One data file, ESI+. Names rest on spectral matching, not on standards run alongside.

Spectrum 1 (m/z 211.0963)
91.0558 3
93.0704 6 C7H9+
95.0497 3
103.0547 3
110.0604 4
121.0649 14 C8H9O+ (C3H6O3 lost)
138.0549 11
139.0390 7 C7H7O3+ (C4H8O lost)
149.0597 37 C9H9O2+ (C2H6O2 lost)
150.0633 4
161.0597 5 C10H9O2+ (CH6O2 lost)
164.0342 4
166.0520 18
166.0641 5
167.0702 100 C9H11O3+ (C2H4O lost)
168.0738 12
181.0859 34 C10H13O3+ (CH2O lost)
182.0894 5
186.9911 4
194.0448 22
205.0020 3
211.0998 5
Which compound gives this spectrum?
Composition C11H15O4+; not identified further. (p = 0.99). Eluted at 0.5 min.

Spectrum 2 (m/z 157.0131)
86.0605 1
97.0080 3
98.0603 1
106.9923 3
110.0716 1
111.0080 100 C5H3O3+ (CH2O2 lost)
112.0112 7
112.0759 54
114.0916 2
116.0708 21
125.0026 8
125.9612 1
128.9509 5
129.0183 20 C5H5O4+ (CO lost)
130.0219 1
135.9454 3
139.0026 82
140.0059 6
140.0704 4
146.9613 4
153.9558 3
157.0131 7 C6H5O5+ (precursor)
What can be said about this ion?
Composition C6H5O5+; not identified further. (p = 1.00). Eluted at 0.6 min.
Ranked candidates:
- Citric acid, O=C(O)CC(O)(CC(=O)O)C(=O)O as [M+H-2H2O]+ 30%
- 2-(2,5-dioxofuran-3-yl)acetic acid, O=C(O)CC1=CC(=O)OC1=O as [M+H]+ 17%
- 2,6-dioxo-3H-pyran-5-carboxylic acid, O=C1CC=C(C(=O)O)C(=O)O1 as [M+H]+ 9%
- O=C1C=C(C(=O)O)CC(=O)O1 as [M+H]+ 8%
- 2-(3-hydroxy-5-oxofuran-2-ylidene)acetic acid, O=C(O)C=C1OC(=O)C=C1O as [M+H]+ 3%
- not listed 33%

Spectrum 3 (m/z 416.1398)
81.0349 23
85.0290 25 C4H5O2+
90.9489 11
97.0299 46
99.0445 21 C5H7O2+
109.0287 76 C6H5O2+
120.0809 43
127.0391 100 C6H7O3+
145.0496 30 C6H9O4+
155.0358 15
166.0860 30 C9H12NO2+
170.9760 12
172.9920 17
173.0445 57 C7H9O5+
184.9555 6
191.0548 44 C7H11O6+
202.9668 20 C2H3O11+
208.0836 9
216.9794 26
260.1017 15
296.9736 13
310.9894 12
Identity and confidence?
Composition C14H26NO13+; not identified further. (p = 0.95). Eluted at 0.6 min.

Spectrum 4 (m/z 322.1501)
85.0298 7
86.0970 33 C5H12N+
88.0408 10
112.0773 8
120.0825 24
127.0393 16 C6H7O3+
132.1039 9
138.0566 8
158.0830 7
161.0710 16
166.0864 22 C9H12NO2+
194.1206 10
203.0846 20
210.1155 10
217.1101 7
240.1240 13 C12H18NO4+ (CH6O4 lost)
258.1335 90 C12H20NO5+ (CH2O2 + H2O lost)
259.1366 15
276.1442 23 C12H22NO6+ (CH2O2 lost)
286.1283 51 C13H20NO6+ (2 H2O lost)
304.1389 100 C13H22NO7+ (H2O lost)
305.1479 16
Which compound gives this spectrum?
Ion C13H24NO8+, likely [M+H]+ of C13H23NO8; structure open. (p = 0.99). Eluted at 0.6 min.

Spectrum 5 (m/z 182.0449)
81.0341 1
108.0447 2 C6H6NO+ (C2H2O3 lost)
113.9639 8
123.0442 1 C7H7O2+ (CHNO2 lost)
131.9743 4
136.0393 81 C7H6NO2+ (CH2O2 lost)
136.0748 2
137.0428 8
141.9585 1
159.9691 2
164.0341 100 C8H6NO3+ (H2O lost)
165.0377 11
182.0448 5 C8H8NO4+ (precursor)
Annotation?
Level 3: C8H7NO4 | [M+H]+ | DIBOA or isomer | O=C1C(O)Oc2ccccc2N1O. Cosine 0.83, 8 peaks. Eluted at 0.7 min.

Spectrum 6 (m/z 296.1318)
84.9611 1
136.0637 3
145.0304 5
153.0561 1
177.0328 1
177.0546 53 C10H9O3+
178.0580 7
208.0603 4
219.0920 2
224.0555 7
234.0803 4
234.0904 6
234.1125 100 C13H16NO3+ (C2H6S lost)
235.1158 19
252.0542 1
280.0456 3
Annotation?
Ion C15H22NO3S+, likely [M]+ of C15H22NO3S; structure open. (p = 0.96). Eluted at 1.2 min.
Ranked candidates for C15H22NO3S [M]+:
- COc1cc(C=CC(=O)NCCC[S+](C)C)ccc1O (in silico) 23%
- not listed 77%

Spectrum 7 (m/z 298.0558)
84.9604 9
153.0547 20 C8H9O3+
154.0595 2
165.0442 6
177.0555 7 C10H9O3+
178.0608 2
180.0655 9 C9H10NO3+
204.0318 5
206.0478 4
208.0604 49 C10H10NO4+ (C2H2O4 lost)
209.0670 9
224.0349 5
224.0553 100 C10H10NO5+ (C2H2O3 lost)
225.0586 12
234.0437 6
234.1123 9
235.1166 12
236.1210 3
252.0502 23 C11H10NO6+ (CH2O2 lost)
253.0577 4
280.0450 44 C12H10NO7+ (H2O lost)
281.0484 8
Which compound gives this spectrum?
Ion C12H12NO8+, likely [M+H]+ of C12H11NO8; structure open. (p = 0.97). Eluted at 1.4 min.

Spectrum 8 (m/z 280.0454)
84.9611 35
85.0294 3
95.0864 5
102.9715 6
120.9822 4
125.0610 3
149.0244 6 C8H5O3+
153.0446 5
153.0567 22
165.0437 5
173.0826 5
178.0517 14
180.0673 11
204.0315 5
208.0606 33 C10H10NO4+ (C2O3 lost)
224.0553 100 C10H10NO5+ (C2O2 lost)
225.0617 11
235.1483 3
252.0545 6
255.0087 13
270.0297 4
273.0208 12
What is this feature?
Composition C12H10NO7+; not identified further. This ion alone may not settle the call. (p = 0.95). Eluted at 1.4 min.

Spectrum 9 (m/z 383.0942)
81.0349 9
85.0290 31 C4H5O2+
97.0289 16 C5H5O2+
109.0301 8
127.0392 11 C6H7O3+
145.0514 5
166.0523 18
176.0723 4
177.0572 8
178.0527 16
185.0420 52 C6H10NaO5+
186.0486 6
192.0421 10 C10H8O4+•
192.0662 6
221.0421 24 C9H10NaO5+
221.0820 5 C12H13O4+
223.0619 5
270.0324 10
282.0322 3
294.0278 16
312.0446 10 C11H13NaO9+•
383.0944 100 C15H20NaO10+ (precursor)
Annotation?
Ion C15H20NaO10+, likely [M+Na]+ of C15H20O10; structure open. (p = 0.95). Eluted at 1.4 min.

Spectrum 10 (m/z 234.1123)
117.0337 1
145.0284 8 C9H5O2+ (C4H11NO lost)
146.0316 1
166.0500 1
176.0707 1
177.0546 63 C10H9O3+ (C3H7N lost)
178.0580 8
208.0605 2
219.0887 1
234.1123 100 C13H16NO3+ (precursor)
Annotation?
Composition C13H16NO3+; not identified further. (p = 1.00). Eluted at 1.7 min.

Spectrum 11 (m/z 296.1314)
145.0283 5 C9H5O2+
177.0545 46 C10H9O3+
178.0579 6
234.1122 100 C13H16NO3+ (C2H6S lost)
235.1155 17
236.1178 1
Identity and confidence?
Ion C15H22NO3S+, likely [M]+ of C15H22NO3S; structure open. (p = 0.97). Eluted at 1.7 min.
Ranked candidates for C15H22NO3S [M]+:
- COc1cc(C=CC(=O)NCCC[S+](C)C)ccc1O (in silico) 23%
- not listed 77%

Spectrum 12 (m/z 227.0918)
85.0290 6 C4H5O2+
123.0443 12 C7H7O2+
138.0554 5
140.0468 45 C7H8O3+•
150.0550 8
155.0702 75 C8H11O3+ (C3H4O2 lost)
156.0737 7
165.0421 6
166.0500 11
170.0812 22
178.0499 36
179.0533 7
180.0656 26
181.0496 100 C9H9O4+ (C2H6O lost)
182.0535 12
182.0812 5
193.0373 8
194.0436 6
208.0604 41
209.0633 18
209.0811 24 C11H13O4+ (H2O lost)
227.0914 20 C11H15O5+ (precursor)
Identity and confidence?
Ion C11H15O5+, likely [M+H]+ of C11H14O5; structure open. Class: Organooxygen compounds. (p = 0.91). Eluted at 1.9 min.
Ranked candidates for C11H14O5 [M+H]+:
- COc1cc(C(=O)CCO)cc(OC)c1O 48%
- not listed 52%

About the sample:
Species: Zea mays
Mass spectrometer: Q-Exactive
Method: Q-Exactive LC-MS/MS
Health: healthy
Project: 3D-Maize I
Repository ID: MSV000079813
